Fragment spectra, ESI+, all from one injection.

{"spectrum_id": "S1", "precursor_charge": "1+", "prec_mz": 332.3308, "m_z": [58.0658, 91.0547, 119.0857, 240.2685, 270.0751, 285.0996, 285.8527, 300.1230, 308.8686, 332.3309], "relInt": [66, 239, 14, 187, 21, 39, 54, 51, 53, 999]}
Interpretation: Benzyl-dimethyl-tetradecylammonium, CCCCCCCCCCCCCC[N+](C)(C)Cc1ccccc1 or a close isomer (C23H42N, [M]+). Likely class: Benzene and substituted derivatives. Confidence 0.96. Retention 753 s.
Candidates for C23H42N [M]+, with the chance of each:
- Benzyl-dimethyl-tetradecylammonium, CCCCCCCCCCCCCC[N+](C)(C)Cc1ccccc1 (0.96)
- none of these (0.04)
Peak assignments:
- 58.0658 C3H8N+
- 91.0547 C7H7+
- 119.0857 C9H11+
- 240.2685 C16H34N+ loss of C7H8
- 332.3309 C23H42N+ (precursor)

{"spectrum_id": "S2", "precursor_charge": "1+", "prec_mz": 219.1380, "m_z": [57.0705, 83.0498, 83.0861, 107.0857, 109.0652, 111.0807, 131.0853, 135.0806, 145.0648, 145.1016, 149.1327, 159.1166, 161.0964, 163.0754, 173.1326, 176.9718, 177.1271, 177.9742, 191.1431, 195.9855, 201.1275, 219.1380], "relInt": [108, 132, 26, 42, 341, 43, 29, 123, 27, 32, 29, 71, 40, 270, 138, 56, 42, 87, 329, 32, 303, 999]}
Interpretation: Ion formula C14H19O2+; adduct and structure open. Confidence 1.00. Retention 725 s.
Peak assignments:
- 57.0705 C4H9+ loss of C10H10O2
- 83.0498 C5H7O+ loss of C9H12O
- 83.0861 C6H11+ loss of C8H8O2
- 107.0857 C8H11+ loss of C6H8O2
- 109.0652 C7H9O+ loss of C7H10O
- 111.0807 C7H11O+ loss of C7H8O
- 131.0853 C10H11+ loss of C4H8O2
- 135.0806 C9H11O+ loss of C5H8O
- 145.0648 C10H9O+ loss of C4H10O
- 145.1016 C11H13+ loss of C3H6O2
- 149.1327 C11H17+ loss of C3H2O2
- 159.1166 C12H15+ loss of C2H4O2
- 161.0964 C11H13O+ loss of C3H6O
- 163.0754 C10H11O2+ loss of C4H8
- 173.1326 C13H17+ loss of CH2O2
- 177.1271 C12H17O+ loss of C2H2O
- 191.1431 C13H19O+ loss of CO
- 201.1275 C14H17O+ loss of H2O
- 219.1380 C14H19O2+ (precursor)

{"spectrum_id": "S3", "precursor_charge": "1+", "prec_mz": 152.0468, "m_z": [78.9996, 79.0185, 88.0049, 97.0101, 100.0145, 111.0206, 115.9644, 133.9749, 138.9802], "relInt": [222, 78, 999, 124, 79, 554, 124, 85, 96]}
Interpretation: No annotation. Retention 796 s.

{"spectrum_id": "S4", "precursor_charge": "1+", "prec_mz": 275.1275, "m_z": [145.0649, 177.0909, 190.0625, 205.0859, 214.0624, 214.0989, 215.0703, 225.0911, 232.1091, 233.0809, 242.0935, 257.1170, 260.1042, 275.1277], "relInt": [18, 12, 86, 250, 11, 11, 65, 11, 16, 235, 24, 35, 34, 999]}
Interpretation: Ion formula C16H19O4+; adduct and structure open. Confidence 1.00. Retention 841 s.
Peak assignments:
- 145.0649 C10H9O+ loss of C6H10O3
- 177.0909 C11H13O2+ loss of C5H6O2
- 190.0625 C11H10O3+•
- 205.0859 C12H13O3+ loss of C4H6O
- 215.0703 C13H11O3+ loss of C3H8O
- 225.0911 C15H13O2+ loss of CH6O2
- 233.0809 C13H13O4+ loss of C3H6
- 257.1170 C16H17O3+ loss of H2O
- 260.1042 C15H16O4+•
- 275.1277 C16H19O4+ (precursor)

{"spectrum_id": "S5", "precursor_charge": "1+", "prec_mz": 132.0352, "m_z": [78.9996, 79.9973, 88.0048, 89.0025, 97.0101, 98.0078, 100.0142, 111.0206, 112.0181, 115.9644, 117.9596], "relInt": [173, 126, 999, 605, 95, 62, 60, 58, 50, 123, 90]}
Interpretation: Unassigned. Retention 885 s.

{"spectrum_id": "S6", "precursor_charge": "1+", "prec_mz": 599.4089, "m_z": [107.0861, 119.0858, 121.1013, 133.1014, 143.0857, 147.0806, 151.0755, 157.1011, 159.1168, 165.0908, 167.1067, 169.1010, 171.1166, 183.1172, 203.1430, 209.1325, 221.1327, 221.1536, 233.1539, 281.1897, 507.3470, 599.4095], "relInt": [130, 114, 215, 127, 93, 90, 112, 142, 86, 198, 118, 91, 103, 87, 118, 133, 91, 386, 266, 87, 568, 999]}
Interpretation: Ion formula C40H55O4+; adduct and structure open. Likely class: Prenol lipids. Confidence 0.99. Retention 722 s.
Peak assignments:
- 107.0861 C8H11+
- 119.0858 C9H11+
- 121.1013 C9H13+
- 133.1014 C10H13+
- 143.0857 C11H11+
- 147.0806 C10H11O+
- 151.0755 C9H11O2+
- 157.1011 C12H13+
- 159.1168 C12H15+
- 165.0908 C10H13O2+
- 167.1067 C10H15O2+
- 169.1010 C13H13+
- 171.1166 C13H15+
- 183.1172 C14H15+
- 203.1430 C14H19O+
- 209.1325 C16H17+
- 221.1327 C17H17+
- 221.1536 C14H21O2+
- 233.1539 C15H21O2+
- 507.3470 C33H47O4+ loss of C7H8
- 599.4095 C40H55O4+ (precursor)

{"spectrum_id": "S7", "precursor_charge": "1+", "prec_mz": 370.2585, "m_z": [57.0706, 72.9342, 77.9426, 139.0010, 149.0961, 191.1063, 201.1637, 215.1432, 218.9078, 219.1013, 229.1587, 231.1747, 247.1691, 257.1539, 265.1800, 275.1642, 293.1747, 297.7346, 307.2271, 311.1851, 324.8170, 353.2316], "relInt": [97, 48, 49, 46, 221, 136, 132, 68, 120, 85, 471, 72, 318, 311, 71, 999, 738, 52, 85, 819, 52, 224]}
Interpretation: Likely formula C20H32O5 ([M+NH4]+, ion C20H36NO5+). Confidence 0.93. Retention 877 s.
Peak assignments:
- 57.0706 C4H9+
- 149.0961 C10H13O+
- 191.1063 C12H15O2+ loss of C8H21NO3
- 201.1637 C15H21+ loss of C5H15NO5
- 257.1539 C17H21O2+ loss of C3H15NO3
- 265.1800 C16H25O3+ loss of C4H11NO2
- 275.1642 C17H23O3+ loss of C3H13NO2
- 293.1747 C17H25O4+ loss of C3H11NO
- 307.2271 C19H31O3+ loss of CH5NO2
- 311.1851 C17H27O5+ loss of C3H9N

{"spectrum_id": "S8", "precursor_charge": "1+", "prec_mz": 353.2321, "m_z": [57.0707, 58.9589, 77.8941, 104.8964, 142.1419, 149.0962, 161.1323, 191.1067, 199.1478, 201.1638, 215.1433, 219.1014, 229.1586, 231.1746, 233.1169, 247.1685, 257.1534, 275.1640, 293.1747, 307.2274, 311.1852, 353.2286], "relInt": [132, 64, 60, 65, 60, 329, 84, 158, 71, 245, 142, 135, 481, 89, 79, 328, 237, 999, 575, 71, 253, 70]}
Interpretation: Likely formula C20H32O5 ([M+H]+, ion C20H33O5+). Confidence 0.95. Retention 875 s.
Peak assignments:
- 57.0707 C4H9+
- 149.0962 C10H13O+
- 161.1323 C12H17+ loss of C8H16O5
- 191.1067 C12H15O2+ loss of C8H18O3
- 201.1638 C15H21+ loss of C5H12O5
- 231.1746 C16H23O+ loss of C4H10O4
- 257.1534 C17H21O2+ loss of C3H12O3
- 275.1640 C17H23O3+ loss of C3H10O2
- 293.1747 C17H25O4+ loss of C3H8O
- 307.2274 C19H31O3+ loss of CH2O2
- 311.1852 C17H27O5+ loss of C3H6

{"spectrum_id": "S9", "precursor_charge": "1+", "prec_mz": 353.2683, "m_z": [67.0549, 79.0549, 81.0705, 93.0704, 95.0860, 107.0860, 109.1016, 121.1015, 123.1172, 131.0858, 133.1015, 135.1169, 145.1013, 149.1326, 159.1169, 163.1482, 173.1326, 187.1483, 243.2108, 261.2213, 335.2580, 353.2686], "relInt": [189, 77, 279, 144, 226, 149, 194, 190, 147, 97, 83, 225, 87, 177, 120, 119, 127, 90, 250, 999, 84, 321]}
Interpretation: Lipid MG 18:3 (C21H36O4, [M+H]+); chains and positions are not fixed. Confidence 0.93. Retention 864 s.
Peak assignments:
- 67.0549 C5H7+
- 79.0549 C6H7+
- 81.0705 C6H9+
- 93.0704 C7H9+
- 95.0860 C7H11+
- 107.0860 C8H11+
- 109.1016 C8H13+
- 121.1015 C9H13+
- 123.1172 C9H15+
- 131.0858 C10H11+
- 133.1015 C10H13+
- 135.1169 C10H15+
- 145.1013 C11H13+
- 149.1326 C11H17+
- 159.1169 C12H15+ loss of C9H22O4
- 163.1482 C12H19+ loss of C9H18O4
- 173.1326 C13H17+ loss of C8H20O4
- 187.1483 C14H19+ loss of C7H18O4
- 243.2108 C18H27+ loss of C3H10O4
- 261.2213 C18H29O+ loss of C3H8O3
- 335.2580 C21H35O3+ loss of H2O
- 353.2686 C21H37O4+ (precursor)

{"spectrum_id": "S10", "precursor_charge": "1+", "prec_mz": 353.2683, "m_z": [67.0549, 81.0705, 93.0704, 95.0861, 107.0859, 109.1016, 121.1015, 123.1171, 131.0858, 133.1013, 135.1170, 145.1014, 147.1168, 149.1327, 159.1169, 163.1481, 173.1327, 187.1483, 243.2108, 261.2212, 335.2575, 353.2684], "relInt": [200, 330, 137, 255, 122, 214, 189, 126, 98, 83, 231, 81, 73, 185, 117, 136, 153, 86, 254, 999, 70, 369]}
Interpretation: Lipid MG 18:3 (C21H36O4, [M+H]+); chains and positions are not fixed. Confidence 0.93. Retention 808 s.
Peak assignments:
- 67.0549 C5H7+
- 81.0705 C6H9+
- 93.0704 C7H9+
- 95.0861 C7H11+
- 107.0859 C8H11+
- 109.1016 C8H13+
- 121.1015 C9H13+
- 123.1171 C9H15+
- 131.0858 C10H11+
- 133.1013 C10H13+
- 135.1170 C10H15+
- 145.1014 C11H13+
- 147.1168 C11H15+
- 149.1327 C11H17+
- 159.1169 C12H15+ loss of C9H22O4
- 163.1481 C12H19+ loss of C9H18O4
- 173.1327 C13H17+ loss of C8H20O4
- 187.1483 C14H19+ loss of C7H18O4
- 243.2108 C18H27+ loss of C3H10O4
- 261.2212 C18H29O+ loss of C3H8O3
- 353.2684 C21H37O4+ (precursor)

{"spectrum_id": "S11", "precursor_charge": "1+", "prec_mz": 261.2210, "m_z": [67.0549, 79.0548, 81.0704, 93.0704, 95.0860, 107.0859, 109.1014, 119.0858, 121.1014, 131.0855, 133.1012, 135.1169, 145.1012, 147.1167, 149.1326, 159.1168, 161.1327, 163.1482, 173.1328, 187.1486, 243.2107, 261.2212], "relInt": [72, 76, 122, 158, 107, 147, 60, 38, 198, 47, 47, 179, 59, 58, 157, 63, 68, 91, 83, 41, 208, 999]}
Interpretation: Ion formula C18H29O+; adduct and structure open. Confidence 1.00. Co-elutes with S10, which gives this ion as a fragment: possibly formed in the source. Retention 809 s.
Peak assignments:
- 67.0549 C5H7+ loss of C13H22O
- 79.0548 C6H7+ loss of C12H22O
- 81.0704 C6H9+ loss of C12H20O
- 93.0704 C7H9+ loss of C11H20O
- 95.0860 C7H11+ loss of C11H18O
- 107.0859 C8H11+ loss of C10H18O
- 109.1014 C8H13+ loss of C10H16O
- 119.0858 C9H11+ loss of C9H18O
- 121.1014 C9H13+ loss of C9H16O
- 131.0855 C10H11+ loss of C8H18O
- 133.1012 C10H13+ loss of C8H16O
- 135.1169 C10H15+ loss of C8H14O
- 145.1012 C11H13+ loss of C7H16O
- 147.1167 C11H15+ loss of C7H14O
- 149.1326 C11H17+ loss of C7H12O
- 159.1168 C12H15+ loss of C6H14O
- 161.1327 C12H17+ loss of C6H12O
- 163.1482 C12H19+ loss of C6H10O
- 173.1328 C13H17+ loss of C5H12O
- 187.1486 C14H19+ loss of C4H10O
- 243.2107 C18H27+ loss of H2O
- 261.2212 C18H29O+ (precursor)

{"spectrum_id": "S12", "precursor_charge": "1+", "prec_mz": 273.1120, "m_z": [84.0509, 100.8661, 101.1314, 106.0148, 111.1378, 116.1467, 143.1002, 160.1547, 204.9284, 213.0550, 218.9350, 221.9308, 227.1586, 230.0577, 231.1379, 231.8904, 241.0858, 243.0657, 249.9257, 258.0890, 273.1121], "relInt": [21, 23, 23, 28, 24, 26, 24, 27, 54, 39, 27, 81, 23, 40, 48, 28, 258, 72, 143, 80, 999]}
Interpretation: Ion formula C16H17O4+; adduct and structure open. Confidence 0.91. Retention 757 s.
Peak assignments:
- 213.0550 C13H9O3+ loss of C3H8O
- 230.0577 C13H10O4+•
- 241.0858 C15H13O3+ loss of CH4O
- 243.0657 C14H11O4+ loss of C2H6
- 258.0890 C15H14O4+•
- 273.1121 C16H17O4+ (precursor)

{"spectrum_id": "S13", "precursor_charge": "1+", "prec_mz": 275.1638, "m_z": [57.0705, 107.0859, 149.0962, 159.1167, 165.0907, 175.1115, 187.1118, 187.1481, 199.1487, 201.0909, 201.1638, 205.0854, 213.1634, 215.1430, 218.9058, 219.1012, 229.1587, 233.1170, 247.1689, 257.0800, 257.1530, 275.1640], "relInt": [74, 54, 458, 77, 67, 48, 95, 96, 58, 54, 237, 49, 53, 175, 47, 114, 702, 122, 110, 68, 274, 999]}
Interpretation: Ion formula C17H23O3+; adduct and structure open. Confidence 1.00. Retention 877 s.
Peak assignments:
- 57.0705 C4H9+
- 107.0859 C8H11+ loss of C9H12O3
- 149.0962 C10H13O+ loss of C7H10O2
- 159.1167 C12H15+ loss of C5H8O3
- 165.0907 C10H13O2+ loss of C7H10O
- 175.1115 C12H15O+ loss of C5H8O2
- 187.1118 C13H15O+ loss of C4H8O2
- 187.1481 C14H19+ loss of C3H4O3
- 199.1487 C15H19+ loss of C2H4O3
- 201.0909 C13H13O2+ loss of C4H10O
- 201.1638 C15H21+ loss of C2H2O3
- 215.1430 C15H19O+ loss of C2H4O2
- 229.1587 C16H21O+ loss of CH2O2
- 233.1170 C14H17O3+ loss of C3H6
- 275.1640 C17H23O3+ (precursor)

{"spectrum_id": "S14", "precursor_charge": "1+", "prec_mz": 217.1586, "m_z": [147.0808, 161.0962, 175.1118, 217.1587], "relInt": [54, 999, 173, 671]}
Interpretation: Ion formula C15H21O+; adduct and structure open. Confidence 1.00. Retention 757 s.
Peak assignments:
- 147.0808 C10H11O+ loss of C5H10
- 161.0962 C11H13O+ loss of C4H8
- 175.1118 C12H15O+ loss of C3H6
- 217.1587 C15H21O+ (precursor)

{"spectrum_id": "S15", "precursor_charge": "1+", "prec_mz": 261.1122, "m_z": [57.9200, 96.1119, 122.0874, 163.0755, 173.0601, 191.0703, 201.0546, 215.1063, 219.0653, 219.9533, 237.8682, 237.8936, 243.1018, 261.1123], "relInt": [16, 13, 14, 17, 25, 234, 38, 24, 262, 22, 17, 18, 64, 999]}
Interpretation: Ion formula C15H17O4+; adduct and structure open. Confidence 1.00. Retention 799 s.
Peak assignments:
- 163.0755 C10H11O2+ loss of C5H6O2
- 173.0601 C11H9O2+ loss of C4H8O2
- 191.0703 C11H11O3+ loss of C4H6O
- 201.0546 C12H9O3+ loss of C3H8O
- 219.0653 C12H11O4+ loss of C3H6
- 243.1018 C15H15O3+ loss of H2O
- 261.1123 C15H17O4+ (precursor)

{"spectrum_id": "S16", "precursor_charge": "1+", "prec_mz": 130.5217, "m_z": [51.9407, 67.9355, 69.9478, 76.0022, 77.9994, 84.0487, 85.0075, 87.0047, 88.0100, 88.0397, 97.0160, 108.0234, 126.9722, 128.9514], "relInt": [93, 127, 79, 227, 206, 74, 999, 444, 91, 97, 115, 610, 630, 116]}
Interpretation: Not annotated. Retention 829 s.

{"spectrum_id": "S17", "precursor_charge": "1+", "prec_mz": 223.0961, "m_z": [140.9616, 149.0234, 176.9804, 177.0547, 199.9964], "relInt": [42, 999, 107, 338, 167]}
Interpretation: Diethyl phthalate, CCOC(=O)c1ccccc1C(=O)OCC or a close isomer (C12H14O4, [M+H]+). Likely class: Benzene and substituted derivatives. Confidence 0.98. Retention 739 s.
Candidates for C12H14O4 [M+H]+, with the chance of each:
- Diethyl phthalate, CCOC(=O)c1ccccc1C(=O)OCC (0.48)
- none of these (0.52)
Peak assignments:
- 149.0234 C8H5O3+ loss of C4H10O
- 177.0547 C10H9O3+ loss of C2H6O

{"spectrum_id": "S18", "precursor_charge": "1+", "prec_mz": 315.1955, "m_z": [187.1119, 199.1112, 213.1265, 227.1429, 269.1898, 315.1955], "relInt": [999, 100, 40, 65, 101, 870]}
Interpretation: C20H26O3, seen as [M+H]+. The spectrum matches 1,4a-dimethyl-9-oxo-7-propan-2-yl-3,4,10,10a-tetrahydro-2H-phenanthrene-1-carboxylic acid, CC(C)c1ccc2c(c1)C(=O)CC1C(C)(C(=O)O)CCCC21C (MSI level 2). (Lipids and lipid-like molecules / Prenol lipids). Retention 842 s.
Peak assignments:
- 187.1119 C13H15O+ loss of C7H12O2
- 227.1429 C16H19O+ loss of C4H8O2
- 269.1898 C19H25O+ loss of CH2O2
- 315.1955 C20H27O3+ (precursor)

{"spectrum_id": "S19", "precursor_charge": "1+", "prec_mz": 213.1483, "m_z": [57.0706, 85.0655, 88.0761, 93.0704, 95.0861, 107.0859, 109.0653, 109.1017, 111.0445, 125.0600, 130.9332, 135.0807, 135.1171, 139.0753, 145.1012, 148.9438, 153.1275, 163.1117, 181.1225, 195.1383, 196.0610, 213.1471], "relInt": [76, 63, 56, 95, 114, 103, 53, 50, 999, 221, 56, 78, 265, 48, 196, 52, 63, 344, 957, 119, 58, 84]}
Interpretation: Likely formula C12H20O3 ([M+H]+, ion C12H21O3+). Confidence 0.97. Retention 803 s.
Candidates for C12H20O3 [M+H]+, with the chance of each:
- 3-hexylidene-4-methoxy-5-methyloxolan-2-one, CCCCCC=C1C(=O)OC(C)C1OC (0.06)
- 3-hexan-2-yl-4-(methoxymethyl)-2H-furan-5-one, CCCCC(C)C1=C(COC)C(=O)OC1 (0.04)
- 5-methoxy-3,4-dimethyl-5-pentylfuran-2-one, CCCCCC1(OC)OC(=O)C(C)=C1C (0.04)
- none of these (0.86)
Peak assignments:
- 57.0706 C4H9+ loss of C8H12O3
- 85.0655 C5H9O+ loss of C7H12O2
- 93.0704 C7H9+ loss of C5H12O3
- 95.0861 C7H11+ loss of C5H10O3
- 107.0859 C8H11+ loss of C4H10O3
- 109.0653 C7H9O+ loss of C5H12O2
- 109.1017 C8H13+ loss of C4H8O3
- 111.0445 C6H7O2+ loss of C6H14O
- 125.0600 C7H9O2+ loss of C5H12O
- 135.0807 C9H11O+ loss of C3H10O2
- 135.1171 C10H15+ loss of C2H6O3
- 139.0753 C8H11O2+ loss of C4H10O
- 145.1012 C11H13+ loss of CH8O3
- 153.1275 C10H17O+ loss of C2H4O2
- 163.1117 C11H15O+ loss of CH6O2
- 181.1225 C11H17O2+ loss of CH4O
- 195.1383 C12H19O2+ loss of H2O
- 213.1471 C12H21O3+ (precursor)

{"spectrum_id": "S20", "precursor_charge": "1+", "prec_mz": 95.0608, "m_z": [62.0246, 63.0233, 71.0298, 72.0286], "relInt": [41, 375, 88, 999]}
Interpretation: No confident match or formula. Retention 801 s.

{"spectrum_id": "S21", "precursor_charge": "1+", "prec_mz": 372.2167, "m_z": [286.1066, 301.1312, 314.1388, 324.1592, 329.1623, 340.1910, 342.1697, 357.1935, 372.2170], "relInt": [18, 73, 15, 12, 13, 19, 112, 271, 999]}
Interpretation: Ion formula probably C22H30NO4+. Confidence 0.86. Retention 864 s.
Peak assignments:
- 301.1312 C17H19NO4+•
- 314.1388 C18H20NO4+ loss of C4H10
- 324.1592 C20H22NO3+ loss of C2H8O
- 340.1910 C21H26NO3+ loss of CH4O
- 342.1697 C20H24NO4+ loss of C2H6
- 357.1935 C21H27NO4+•
- 372.2170 C22H30NO4+ (precursor)

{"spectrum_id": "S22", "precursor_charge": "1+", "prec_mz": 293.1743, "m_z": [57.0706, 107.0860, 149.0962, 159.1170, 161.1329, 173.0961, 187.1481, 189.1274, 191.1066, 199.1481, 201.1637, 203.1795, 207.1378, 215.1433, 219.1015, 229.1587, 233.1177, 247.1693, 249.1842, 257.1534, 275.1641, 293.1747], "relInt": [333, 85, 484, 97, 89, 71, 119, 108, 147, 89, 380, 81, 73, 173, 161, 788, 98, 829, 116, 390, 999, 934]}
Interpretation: Ion formula C17H25O4+; adduct and structure open. Confidence 1.00. Retention 876 s.
Peak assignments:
- 57.0706 C4H9+
- 107.0860 C8H11+ loss of C9H14O4
- 149.0962 C10H13O+ loss of C7H12O3
- 159.1170 C12H15+ loss of C5H10O4
- 161.1329 C12H17+ loss of C5H8O4
- 173.0961 C12H13O+ loss of C5H12O3
- 187.1481 C14H19+ loss of C3H6O4
- 189.1274 C13H17O+ loss of C4H8O3
- 191.1066 C12H15O2+ loss of C5H10O2
- 199.1481 C15H19+ loss of C2H6O4
- 201.1637 C15H21+ loss of C2H4O4
- 203.1795 C15H23+ loss of C2H2O4
- 207.1378 C13H19O2+ loss of C4H6O2
- 215.1433 C15H19O+ loss of C2H6O3
- 219.1015 C13H15O3+ loss of C4H10O
- 229.1587 C16H21O+ loss of CH2O2 + H2O
- 233.1177 C14H17O3+ loss of C3H8O
- 247.1693 C16H23O2+ loss of CH2O2
- 257.1534 C17H21O2+ loss of 2 H2O
- 275.1641 C17H23O3+ loss of H2O
- 293.1747 C17H25O4+ (precursor)

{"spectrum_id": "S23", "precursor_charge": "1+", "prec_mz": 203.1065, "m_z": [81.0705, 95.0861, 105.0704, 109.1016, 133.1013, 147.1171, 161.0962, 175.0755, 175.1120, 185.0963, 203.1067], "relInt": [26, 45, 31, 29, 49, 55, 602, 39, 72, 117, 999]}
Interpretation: Ion formula C13H15O2+; adduct and structure open. Confidence 1.00. Retention 742 s.
Peak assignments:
- 81.0705 C6H9+ loss of C7H6O2
- 95.0861 C7H11+ loss of C6H4O2
- 105.0704 C8H9+ loss of C5H6O2
- 133.1013 C10H13+ loss of C3H2O2
- 147.1171 C11H15+ loss of C2O2
- 161.0962 C11H13O+ loss of C2H2O
- 175.0755 C11H11O2+ loss of C2H4
- 175.1120 C12H15O+ loss of CO
- 185.0963 C13H13O+ loss of H2O
- 203.1067 C13H15O2+ (precursor)

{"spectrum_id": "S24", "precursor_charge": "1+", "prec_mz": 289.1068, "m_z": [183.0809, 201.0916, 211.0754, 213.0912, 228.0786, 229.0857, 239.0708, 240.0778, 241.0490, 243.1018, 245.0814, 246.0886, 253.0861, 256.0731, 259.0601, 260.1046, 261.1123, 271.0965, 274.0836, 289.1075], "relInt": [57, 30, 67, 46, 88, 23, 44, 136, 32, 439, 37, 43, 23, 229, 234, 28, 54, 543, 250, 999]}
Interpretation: Ion formula C16H17O5+; adduct and structure open. Confidence 1.00. Retention 871 s.
Peak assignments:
- 183.0809 C13H11O+ loss of C3H6O4
- 201.0916 C13H13O2+ loss of C3H4O3
- 211.0754 C14H11O2+ loss of C2H6O3
- 213.0912 C14H13O2+ loss of C2H4O3
- 228.0786 C14H12O3+•
- 229.0857 C14H13O3+ loss of C2H4O2
- 239.0708 C15H11O3+ loss of CH6O2
- 243.1018 C15H15O3+ loss of CH2O2
- 245.0814 C14H13O4+ loss of C2H4O
- 253.0861 C16H13O3+ loss of 2 H2O
- 256.0731 C15H12O4+•
- 259.0601 C14H11O5+ loss of C2H6
- 261.1123 C15H17O4+ loss of CO
- 271.0965 C16H15O4+ loss of H2O
- 274.0836 C15H14O5+•
- 289.1075 C16H17O5+ (precursor)

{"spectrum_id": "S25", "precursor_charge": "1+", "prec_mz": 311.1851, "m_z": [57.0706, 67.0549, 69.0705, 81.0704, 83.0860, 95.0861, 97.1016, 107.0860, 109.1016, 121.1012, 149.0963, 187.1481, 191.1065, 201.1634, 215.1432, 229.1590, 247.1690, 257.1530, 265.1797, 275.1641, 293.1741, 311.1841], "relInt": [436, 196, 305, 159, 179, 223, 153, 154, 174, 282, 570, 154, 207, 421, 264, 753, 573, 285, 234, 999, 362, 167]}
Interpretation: Ion formula C17H27O5+; adduct and structure open. Confidence 1.00. Retention 877 s.
Peak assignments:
- 57.0706 C4H9+
- 67.0549 C5H7+
- 69.0705 C5H9+
- 81.0704 C6H9+
- 83.0860 C6H11+
- 95.0861 C7H11+
- 97.1016 C7H13+
- 107.0860 C8H11+
- 109.1016 C8H13+
- 121.1012 C9H13+ loss of C8H14O5
- 149.0963 C10H13O+ loss of C7H14O4
- 187.1481 C14H19+ loss of C3H8O5
- 191.1065 C12H15O2+ loss of C5H12O3
- 215.1432 C15H19O+ loss of C2H8O4
- 229.1590 C16H21O+ loss of CH6O4
- 265.1797 C16H25O3+ loss of CH2O2
- 275.1641 C17H23O3+ loss of 2 H2O
- 311.1841 C17H27O5+ (precursor)

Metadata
Species: Gossypium
Acquired on: Q Exactive
Preparation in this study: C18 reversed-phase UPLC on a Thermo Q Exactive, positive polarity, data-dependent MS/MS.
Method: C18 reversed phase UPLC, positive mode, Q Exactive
Material: cotton leaves
Title: Massive Cotton pos gutcontent faeces
